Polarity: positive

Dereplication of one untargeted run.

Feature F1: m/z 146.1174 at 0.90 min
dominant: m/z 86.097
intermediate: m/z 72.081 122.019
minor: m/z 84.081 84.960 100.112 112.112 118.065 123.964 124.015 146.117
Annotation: Ion formula C7H16NO2+; adduct and structure open. Confidence 1.00.
Peak assignments: 146.117: C7H16NO2+ precursor; 100.112: C6H14N+ loss of CH2O2; 86.097: C5H12N+ loss of C2H4O2; 84.081: C5H10N+ loss of C2H6O2; 72.081: C4H10N+ loss of C3H6O2

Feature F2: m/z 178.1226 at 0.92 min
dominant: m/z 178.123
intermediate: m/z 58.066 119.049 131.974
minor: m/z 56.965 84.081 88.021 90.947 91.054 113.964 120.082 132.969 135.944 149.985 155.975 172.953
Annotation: Ion formula C11H16NO+; adduct and structure open. Confidence 0.99.
Peak assignments: 178.123: C11H16NO+ precursor; 119.049: C8H7O+ loss of C3H9N; 91.054: C7H7+ loss of C4H9NO; 84.081: C5H10N+ loss of C6H6O; 58.066: C3H8N+ loss of C8H8O
Chance of each structure for C11H16NO [M]+: 0.30 (2-formylphenyl)methyl-trimethylazanium, C[N+](C)(C)Cc1ccccc1C=O; 0.27 (3-formylphenyl)methyl-trimethylazanium, C[N+](C)(C)Cc1cccc(C=O)c1; 0.10 trimethyl(phenacyl)azanium, C[N+](C)(C)CC(=O)c1ccccc1; 0.08 (4-formylphenyl)methyl-trimethylazanium, C[N+](C)(C)Cc1ccc(C=O)cc1; 0.25 none of these

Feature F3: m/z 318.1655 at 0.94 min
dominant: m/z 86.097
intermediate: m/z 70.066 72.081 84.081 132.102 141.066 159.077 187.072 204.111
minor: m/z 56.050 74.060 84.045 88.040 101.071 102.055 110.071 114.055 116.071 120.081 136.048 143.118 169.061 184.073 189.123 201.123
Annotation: Likely formula C13H23N3O6 ([M+H]+, ion C13H24N3O6+). Likely class: Carboxylic acids and derivatives. Confidence 0.94.
Peak assignments: 201.123: C9H17N2O3+ loss of C4H7NO3; 189.123: C8H17N2O3+ loss of C5H7NO3; 187.072: C7H11N2O4+ loss of C6H13NO2; 169.061: C7H9N2O3+ loss of C6H15NO3; 159.077: C6H11N2O3+ loss of C7H13NO3; 143.118: C7H15N2O+ loss of C6H9NO5; 141.066: C6H9N2O2+ loss of C7H15NO4; 132.102: C6H14NO2+ loss of C7H10N2O4; 120.081: C8H10N+ loss of C5H14N2O6; 116.071: C5H10NO2+; 114.055: C5H8NO2+; 110.071: C5H8N3+; 102.055: C4H8NO2+; 101.071: C4H9N2O+; 88.040: C3H6NO2+; 86.097: C5H12N+; 84.081: C5H10N+; 84.045: C4H6NO+; 74.060: C3H8NO+; 72.081: C4H10N+; 70.066: C4H8N+; 56.050: C3H6N+
Chance of each structure for C13H23N3O6 [M+H]+: 0.16 Glu-Gly-Leu, CC(C)CC(NC(=O)CNC(=O)C(N)CCC(=O)O)C(=O)O; 0.08 Glu-Gly-Ile, CCC(C)C(NC(=O)CNC(=O)C(N)CCC(=O)O)C(=O)O; 0.76 none of these

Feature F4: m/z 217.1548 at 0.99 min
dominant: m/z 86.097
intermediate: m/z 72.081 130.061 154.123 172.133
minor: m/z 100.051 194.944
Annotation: Likely formula C10H20N2O3 ([M+H]+, ion C10H21N2O3+). Likely class: Carboxylic acids and derivatives. Confidence 0.95.
Peak assignments: 172.133: C9H18NO2+ loss of CH3NO; 154.123: C9H16NO+ loss of CH5NO2; 86.097: C5H12N+ loss of C5H9NO3; 72.081: C4H10N+ loss of C6H11NO3

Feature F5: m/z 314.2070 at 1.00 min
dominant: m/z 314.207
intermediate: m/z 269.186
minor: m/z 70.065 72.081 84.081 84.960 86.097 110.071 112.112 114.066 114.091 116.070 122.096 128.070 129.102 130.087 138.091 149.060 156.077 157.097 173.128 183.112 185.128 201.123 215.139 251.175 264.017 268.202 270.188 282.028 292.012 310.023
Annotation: Best ion formula, uncertain: C15H28N3O4+. Confidence 0.54.
Peak assignments: 314.207: C15H28N3O4+ precursor; 269.186: C14H25N2O3+ loss of CH3NO; 268.202: C14H26N3O2+ loss of CH2O2; 251.175: C14H23N2O2+ loss of CH5NO2; 215.139: C10H19N2O3+ loss of C5H9NO; 201.123: C9H17N2O3+ loss of C6H11NO; 185.128: C9H17N2O2+ loss of C6H11NO2; 183.112: C9H15N2O2+ loss of C6H13NO2; 173.128: C8H17N2O2+ loss of C7H11NO2; 157.097: C7H13N2O2+ loss of C8H15NO2; 156.077: C6H10N3O2+ loss of C9H18O2; 149.060: C9H9O2+ loss of C6H19N3O2; 138.091: C8H12NO+ loss of C7H16N2O3; 130.087: C6H12NO2+ loss of C9H16N2O2; 129.102: C6H13N2O+ loss of C9H15NO3; 128.070: C6H10NO2+ loss of C9H18N2O2; 122.096: C8H12N+ loss of C7H16N2O4; 116.070: C5H10NO2+ loss of C10H18N2O2; 114.091: C6H12NO+; 114.066: C4H8N3O+; 112.112: C7H14N+; 110.071: C5H8N3+; 86.097: C5H12N+; 84.081: C5H10N+; 72.081: C4H10N+; 70.065: C4H8N+

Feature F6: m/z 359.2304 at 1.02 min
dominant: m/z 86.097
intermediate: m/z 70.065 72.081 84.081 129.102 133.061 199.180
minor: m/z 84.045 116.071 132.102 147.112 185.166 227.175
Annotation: Likely formula C16H30N4O5 ([M+H]+, ion C16H31N4O5+). Likely class: Polypeptides. Confidence 0.95.
Peak assignments: 227.175: C12H23N2O2+ loss of C4H8N2O3; 199.180: C11H23N2O+ loss of C5H8N2O4; 185.166: C10H21N2O+ loss of C6H10N2O4; 147.112: C6H15N2O2+; 133.061: C4H9N2O3+; 132.102: C6H14NO2+; 129.102: C6H13N2O+; 116.071: C5H10NO2+; 86.097: C5H12N+; 84.081: C5H10N+; 84.045: C4H6NO+; 72.081: C4H10N+; 70.065: C4H8N+

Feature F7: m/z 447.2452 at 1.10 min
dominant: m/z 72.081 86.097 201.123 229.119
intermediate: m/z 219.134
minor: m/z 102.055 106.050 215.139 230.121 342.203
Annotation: Likely formula C19H34N4O8 ([M+H]+, ion C19H35N4O8+). Likely class: Polypeptides. Confidence 1.00.
Peak assignments: 342.203: C16H28N3O5+ loss of C3H7NO3; 229.119: C10H17N2O4+; 219.134: C9H19N2O4+; 215.139: C10H19N2O3+; 201.123: C9H17N2O3+; 106.050: C3H8NO3+; 102.055: C4H8NO2+; 86.097: C5H12N+; 72.081: C4H10N+
Chance of each structure for C19H34N4O8 [M+H]+: 0.16 CCC(C)C(NC(=O)C(CCC(=O)O)NC(=O)C(N)C(C)C)C(=O)NC(CO)C(=O)O (in silico); 0.84 none of these

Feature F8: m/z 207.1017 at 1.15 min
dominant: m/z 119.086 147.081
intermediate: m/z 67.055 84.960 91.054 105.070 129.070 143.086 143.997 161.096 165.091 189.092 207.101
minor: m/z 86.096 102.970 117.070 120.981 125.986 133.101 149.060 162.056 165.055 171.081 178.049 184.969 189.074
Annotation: Ion formula C12H15O3+; adduct and structure open. Confidence 1.00.
Peak assignments: 207.101: C12H15O3+ precursor; 189.092: C12H13O2+ loss of H2O; 171.081: C12H11O+ loss of 2 H2O; 165.091: C10H13O2+ loss of C2H2O; 165.055: C9H9O3+ loss of C3H6; 161.096: C11H13O+ loss of CH2O2; 149.060: C9H9O2+ loss of C3H6O; 147.081: C10H11O+ loss of C2H4O2; 143.086: C11H11+ loss of CH2O2 + H2O; 133.101: C10H13+ loss of C2H2O3; 129.070: C10H9+ loss of C2H6O3; 119.086: C9H11+ loss of C3H4O3; 117.070: C9H9+ loss of C3H6O3; 105.070: C8H9+ loss of C4H6O3; 91.054: C7H7+ loss of C5H8O3; 67.055: C5H7+ loss of C7H8O3

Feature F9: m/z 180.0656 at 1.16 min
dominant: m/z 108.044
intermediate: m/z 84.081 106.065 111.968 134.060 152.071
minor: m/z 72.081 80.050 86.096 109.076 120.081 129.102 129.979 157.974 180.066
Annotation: Ion formula C9H10NO3+; adduct and structure open. Confidence 0.99.
Peak assignments: 180.066: C9H10NO3+ precursor; 152.071: C8H10NO2+ loss of CO; 134.060: C8H8NO+ loss of CH2O2; 108.044: C6H6NO+ loss of C3H4O2; 106.065: C7H8N+ loss of C2H2O3; 80.050: C5H6N+ loss of C4H4O3
Chance of each structure: 0.08 2-[2-formyl-5-(hydroxymethyl)pyrrol-1-yl]propanoic acid, CC(C(=O)O)n1c(C=O)ccc1CO as [M+H-H2O]+ (in silico); 0.04 CC1C(=O)OCc2ccc(C=O)n21 as [M+H]+; 0.88 none of these

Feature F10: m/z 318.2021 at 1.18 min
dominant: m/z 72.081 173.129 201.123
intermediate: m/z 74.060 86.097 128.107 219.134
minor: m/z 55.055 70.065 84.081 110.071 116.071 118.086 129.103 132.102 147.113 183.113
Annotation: Likely formula C14H27N3O5 ([M+H]+, ion C14H28N3O5+). Confidence 1.00.
Peak assignments: 219.134: C9H19N2O4+ loss of C5H9NO; 201.123: C9H17N2O3+ loss of C5H11NO2; 183.113: C9H15N2O2+ loss of C5H13NO3; 173.129: C8H17N2O2+ loss of C6H11NO3; 147.113: C6H15N2O2+ loss of C8H13NO3; 132.102: C6H14NO2+ loss of C8H14N2O3; 129.103: C6H13N2O+ loss of C8H15NO4; 128.107: C7H14NO+ loss of C7H14N2O4; 118.086: C5H12NO2+; 116.071: C5H10NO2+; 110.071: C5H8N3+; 86.097: C5H12N+; 84.081: C5H10N+; 74.060: C3H8NO+; 72.081: C4H10N+; 70.065: C4H8N+; 55.055: C4H7+
Chance of each structure for C14H27N3O5 [M+H]+: 0.49 Val-Thr-Val, CC(C)C(N)C(=O)NC(C(=O)NC(C(=O)O)C(C)C)C(C)O; 0.51 none of these

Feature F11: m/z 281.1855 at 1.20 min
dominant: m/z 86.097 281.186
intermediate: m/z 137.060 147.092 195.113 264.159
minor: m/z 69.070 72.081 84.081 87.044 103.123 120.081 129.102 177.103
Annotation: Likely formula C15H24N2O3 ([M+H]+, ion C15H25N2O3+). Confidence 0.93.
Peak assignments: 281.186: C15H25N2O3+ precursor; 264.159: C15H22NO3+ loss of NH3; 195.113: C10H15N2O2+ loss of C5H10O; 177.103: C10H13N2O+ loss of C5H12O2; 147.092: C9H11N2+ loss of C6H14O3; 137.060: C8H9O2+ loss of C7H16N2O; 129.102: C6H13N2O+ loss of C9H12O2; 120.081: C8H10N+ loss of C7H15NO3; 103.123: C5H15N2+ loss of C10H10O3; 87.044: C4H7O2+ loss of C11H18N2O; 86.097: C5H12N+ loss of C10H13NO3; 84.081: C5H10N+ loss of C10H15NO3; 72.081: C4H10N+; 69.070: C5H9+
Chance of each structure for C15H24N2O3 [M+H]+: 0.19 COc1cc(CCC(=O)NCCCCCN)ccc1O (in silico); 0.81 none of these

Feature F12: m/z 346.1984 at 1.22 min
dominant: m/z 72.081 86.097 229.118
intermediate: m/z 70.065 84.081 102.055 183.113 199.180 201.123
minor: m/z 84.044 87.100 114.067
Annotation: Likely formula C15H27N3O6 ([M+H]+, ion C15H28N3O6+). Confidence 0.98.
Peak assignments: 229.118: C10H17N2O4+ loss of C5H11NO2; 201.123: C9H17N2O3+ loss of C6H11NO3; 199.180: C11H23N2O+ loss of C4H5NO5; 183.113: C9H15N2O2+ loss of C6H13NO4; 114.067: C4H8N3O+; 102.055: C4H8NO2+; 86.097: C5H12N+; 84.081: C5H10N+; 84.044: C4H6NO+; 72.081: C4H10N+; 70.065: C4H8N+

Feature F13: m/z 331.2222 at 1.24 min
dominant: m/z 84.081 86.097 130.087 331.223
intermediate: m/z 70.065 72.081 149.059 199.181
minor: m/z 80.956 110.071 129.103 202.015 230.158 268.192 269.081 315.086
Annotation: Likely formula C16H30N2O5 ([M+H]+, ion C16H31N2O5+). Likely class: Carboxylic acids and derivatives. Confidence 0.91.
Peak assignments: 331.223: C16H31N2O5+ precursor; 268.192: C15H26NO3+ loss of CH5NO2; 199.181: C11H23N2O+ loss of C5H8O4; 149.059: C9H9O2+ loss of C7H22N2O3; 130.087: C6H12NO2+; 129.103: C6H13N2O+; 86.097: C5H12N+; 84.081: C5H10N+; 72.081: C4H10N+; 70.065: C4H8N+
Chance of each structure for C16H30N2O5 [M+H]+: 0.12 NC(CCCCNC(=O)CCCCCCCCC(=O)O)C(=O)O (in silico); 0.07 NCCCCC(NC(=O)CCCCCCCCC(=O)O)C(=O)O (in silico); 0.81 none of these

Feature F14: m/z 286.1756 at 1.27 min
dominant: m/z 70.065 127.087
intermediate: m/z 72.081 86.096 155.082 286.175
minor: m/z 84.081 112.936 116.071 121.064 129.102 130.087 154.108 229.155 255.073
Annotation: Likely formula C13H23N3O4 ([M+H]+, ion C13H24N3O4+). Confidence 0.99.
Peak assignments: 286.175: C13H24N3O4+ precursor; 229.155: C11H21N2O3+ loss of C2H3NO; 155.082: C7H11N2O2+ loss of C6H13NO2; 130.087: C6H12NO2+ loss of C7H12N2O2; 129.102: C6H13N2O+ loss of C7H11NO3; 127.087: C6H11N2O+ loss of C7H13NO3; 121.064: C8H9O+ loss of C5H15N3O3; 116.071: C5H10NO2+ loss of C8H14N2O2; 86.096: C5H12N+; 84.081: C5H10N+; 72.081: C4H10N+; 70.065: C4H8N+
Chance of each structure for C13H23N3O4 [M+H]+: 0.16 Gly-Pro-Ile, CCC(C)C(NC(=O)C1CCCN1C(=O)CN)C(=O)O; 0.10 Gly-Pro-Leu, CC(C)CC(NC(=O)C1CCCN1C(=O)CN)C(=O)O; 0.74 none of these

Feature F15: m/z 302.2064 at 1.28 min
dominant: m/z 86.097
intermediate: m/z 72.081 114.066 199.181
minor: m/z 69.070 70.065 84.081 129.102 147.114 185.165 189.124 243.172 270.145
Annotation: Likely formula C14H27N3O4 ([M+H]+, ion C14H28N3O4+). Confidence 0.91.
Peak assignments: 199.181: C11H23N2O+ loss of C3H5NO3; 189.124: C8H17N2O3+ loss of C6H11NO; 185.165: C10H21N2O+ loss of C4H7NO3; 147.114: C6H15N2O2+ loss of C8H13NO2; 129.102: C6H13N2O+ loss of C8H15NO3; 114.066: C4H8N3O+ loss of C10H20O3; 86.097: C5H12N+; 84.081: C5H10N+; 72.081: C4H10N+; 70.065: C4H8N+; 69.070: C5H9+

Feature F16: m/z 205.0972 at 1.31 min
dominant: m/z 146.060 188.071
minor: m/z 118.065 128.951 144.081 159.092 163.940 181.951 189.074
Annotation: Neutral formula C11H12N2O2 ([M+H]+); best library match Tryptophan, SMILES NC(Cc1c[nH]c2ccccc12)C(=O)O. The isomer O=C(O)CNCc1c[nH]c2ccccc12 fits about as well.
Peak assignments: 188.071: C11H10NO2+ loss of NH3; 159.092: C10H11N2+ loss of CH2O2; 146.060: C9H8NO+ loss of C2H5NO; 144.081: C10H10N+ loss of CH3NO2; 118.065: C8H8N+ loss of C3H5NO2

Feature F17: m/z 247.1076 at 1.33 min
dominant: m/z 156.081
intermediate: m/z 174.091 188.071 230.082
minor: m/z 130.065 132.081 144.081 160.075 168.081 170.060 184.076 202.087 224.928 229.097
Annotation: Likely formula C13H14N2O3 ([M+H]+, ion C13H15N2O3+). Confidence 0.94.
Peak assignments: 230.082: C13H12NO3+ loss of NH3; 229.097: C13H13N2O2+ loss of H2O; 202.087: C12H12NO2+ loss of CH3NO; 188.071: C11H10NO2+ loss of C2H5NO; 184.076: C12H10NO+ loss of CH5NO2; 174.091: C11H12NO+ loss of C2H3NO2; 170.060: C11H8NO+ loss of C2H7NO2; 168.081: C12H10N+ loss of CH5NO3; 160.075: C10H10NO+ loss of C3H5NO2; 156.081: C11H10N+ loss of C2H5NO3; 144.081: C10H10N+ loss of C3H5NO3; 132.081: C9H10N+ loss of C4H5NO3; 130.065: C9H8N+ loss of C4H7NO3
Chance of each structure for C13H14N2O3 [M+H]+: 0.43 O=C(O)C1Cc2c([nH]c3ccccc23)C(CO)N1; 0.04 2-amino-5-(1H-indol-3-yl)-4-oxopentanoic acid, NC(CC(=O)Cc1c[nH]c2ccccc12)C(=O)O; 0.53 none of these

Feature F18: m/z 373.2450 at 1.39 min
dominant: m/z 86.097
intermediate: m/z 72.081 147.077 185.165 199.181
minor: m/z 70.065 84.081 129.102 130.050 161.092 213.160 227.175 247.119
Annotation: Likely formula C17H32N4O5 ([M+H]+, ion C17H33N4O5+). Confidence 0.95.
Peak assignments: 227.175: C12H23N2O2+ loss of C5H10N2O3; 213.160: C11H21N2O2+ loss of C6H12N2O3; 199.181: C11H23N2O+ loss of C6H10N2O4; 185.165: C10H21N2O+ loss of C7H12N2O4; 161.092: C6H13N2O3+; 147.077: C5H11N2O3+; 130.050: C5H8NO3+; 129.102: C6H13N2O+; 86.097: C5H12N+; 84.081: C5H10N+; 72.081: C4H10N+; 70.065: C4H8N+
Chance of each structure for C17H32N4O5 [M+H]+: 0.15 CCC(C)C(NC(=O)C(N)C(C)C)C(=O)NC(C)C(=O)NC(C)C(=O)O (in silico); 0.85 none of these
